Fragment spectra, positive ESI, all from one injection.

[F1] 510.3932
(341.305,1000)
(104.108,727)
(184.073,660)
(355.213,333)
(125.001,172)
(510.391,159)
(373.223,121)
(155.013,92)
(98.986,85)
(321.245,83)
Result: Ion C26H57NO6P+, likely [M+H]+ of C26H56NO6P; structure open. Class: Glycerophospholipids. Elutes at 9.4 min.
Fragment ions: 510.391 = C26H57NO6P+ (precursor) | 341.305 = C21H41O3+ | 184.073 = C5H15NO4P+

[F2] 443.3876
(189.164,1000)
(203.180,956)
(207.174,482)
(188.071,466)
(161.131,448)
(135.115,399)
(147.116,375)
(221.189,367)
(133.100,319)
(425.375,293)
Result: The ion is C30H51O2+. Elutes at 10.9 min.
Fragment ions: 425.375 = C30H49O+ (loss of H2O) | 207.174 = C14H23O+ | 203.180 = C15H23+ | 189.164 = C14H21+ | 161.131 = C12H17+ | 147.116 = C11H15+

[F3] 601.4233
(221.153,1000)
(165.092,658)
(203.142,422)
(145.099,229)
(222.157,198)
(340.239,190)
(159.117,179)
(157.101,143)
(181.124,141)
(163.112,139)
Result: The ion is C40H57O4+. Class: Prenol lipids. Elutes at 12.9 min.
Fragment ions: 340.239 = C23H32O2+• | 221.153 = C14H21O2+ | 203.142 = C14H19O+ | 163.112 = C11H15O+ | 159.117 = C12H15+ | 157.101 = C12H13+

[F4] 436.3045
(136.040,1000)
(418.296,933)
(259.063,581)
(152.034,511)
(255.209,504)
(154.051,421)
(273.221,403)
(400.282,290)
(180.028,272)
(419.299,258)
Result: Ion C25H42NO5+, likely [M+H]+ of C25H41NO5; structure open. Elutes at 9.0 min.
Possible structures for C25H41NO5 [M+H]+ (probability): CCCCCCC(O)CCCCCCCCCCC(=O)Nc1ccc(O)c(C(=O)O)c1 (in silico): 0.21 | none of these: 0.79
Fragment ions: 418.296 = C25H40NO4+ (loss of H2O) | 273.221 = C19H29O+ | 180.028 = C8H6NO4+ | 152.034 = C7H6NO3+ | 136.040 = C7H6NO2+

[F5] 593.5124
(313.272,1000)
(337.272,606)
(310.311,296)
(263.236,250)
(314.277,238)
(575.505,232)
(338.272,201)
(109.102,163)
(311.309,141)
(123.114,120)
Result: Ion C37H69O5+, likely [M+H]+ of C37H68O5; structure open. Elutes at 14.8 min.
Fragment ions: 575.505 = C37H67O4+ (loss of H2O) | 337.272 = C21H37O3+ | 313.272 = C19H37O3+ | 263.236 = C18H31O+ | 109.102 = C8H13+

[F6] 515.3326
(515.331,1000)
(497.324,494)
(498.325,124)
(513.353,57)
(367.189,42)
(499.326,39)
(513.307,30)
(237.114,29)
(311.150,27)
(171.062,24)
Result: Ion C29H48NaO6+, likely [M+Na]+ of C29H48O6; structure open. Elutes at 7.9 min.
Fragment ions: 515.331 = C29H48NaO6+ (precursor) | 497.324 = C29H46NaO5+ (loss of H2O) | 311.150 = C16H23O6+ | 171.062 = C6H12NaO4+

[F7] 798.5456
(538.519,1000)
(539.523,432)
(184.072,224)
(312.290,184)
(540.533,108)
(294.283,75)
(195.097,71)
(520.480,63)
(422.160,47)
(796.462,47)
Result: Ion C40H81NO12P+, likely [M+H]+ of C40H80NO12P; structure open. Elutes at 13.0 min.
Fragment ions: 540.533 = C34H70NO3+ | 538.519 = C34H68NO3+ | 312.290 = C19H38NO2+ | 184.072 = C5H15NO4P+

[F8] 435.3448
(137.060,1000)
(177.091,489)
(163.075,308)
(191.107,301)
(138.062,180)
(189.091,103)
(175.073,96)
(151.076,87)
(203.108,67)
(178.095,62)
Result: Ion C27H47O4+, likely [M+H]+ of C27H46O4; structure open. Elutes at 9.6 min.
Fragment ions: 191.107 = C12H15O2+ | 189.091 = C12H13O2+ | 177.091 = C11H13O2+ | 163.075 = C10H11O2+ | 137.060 = C8H9O2+

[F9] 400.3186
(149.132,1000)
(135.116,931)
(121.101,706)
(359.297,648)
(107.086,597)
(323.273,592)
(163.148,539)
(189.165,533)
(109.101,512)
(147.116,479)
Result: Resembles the [M+H]+ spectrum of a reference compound (CC(CCC(=O)O)C1CCC2C3CCC4CC(NCC(=O)O)CCC4(C)C3CCC12C, m/z 434.3265); the precursor differs by -H2O2. That gives C26H41NO2 ([M+H]+). The formula is firmer than the structure. Elutes at 8.4 min.
Fragment ions: 323.273 = C24H35+ (loss of C2H7NO2) | 163.148 = C12H19+ | 149.132 = C11H17+ | 147.116 = C11H15+ | 135.116 = C10H15+ | 121.101 = C9H13+ | 109.101 = C8H13+ | 107.086 = C8H11+

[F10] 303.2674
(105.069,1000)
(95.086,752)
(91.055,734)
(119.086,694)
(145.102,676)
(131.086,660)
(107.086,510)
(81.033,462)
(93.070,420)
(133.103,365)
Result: The ion is C21H35O+. Elutes at 11.0 min.
Fragment ions: 145.102 = C11H13+ | 131.086 = C10H11+ | 119.086 = C9H11+ | 107.086 = C8H11+ | 105.069 = C8H9+ | 95.086 = C7H11+ | 93.070 = C7H9+ | 91.055 = C7H7+ | 81.033 = C5H5O+

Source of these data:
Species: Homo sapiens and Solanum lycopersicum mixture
MS platform: maXis
Sample: extract: 70/30 methanol/water, SPE Oasis HLB; material: mixture of human serum (NIST SRM 1950), human fecal extracts and tomato seedling extract; serum percent: 20
Study: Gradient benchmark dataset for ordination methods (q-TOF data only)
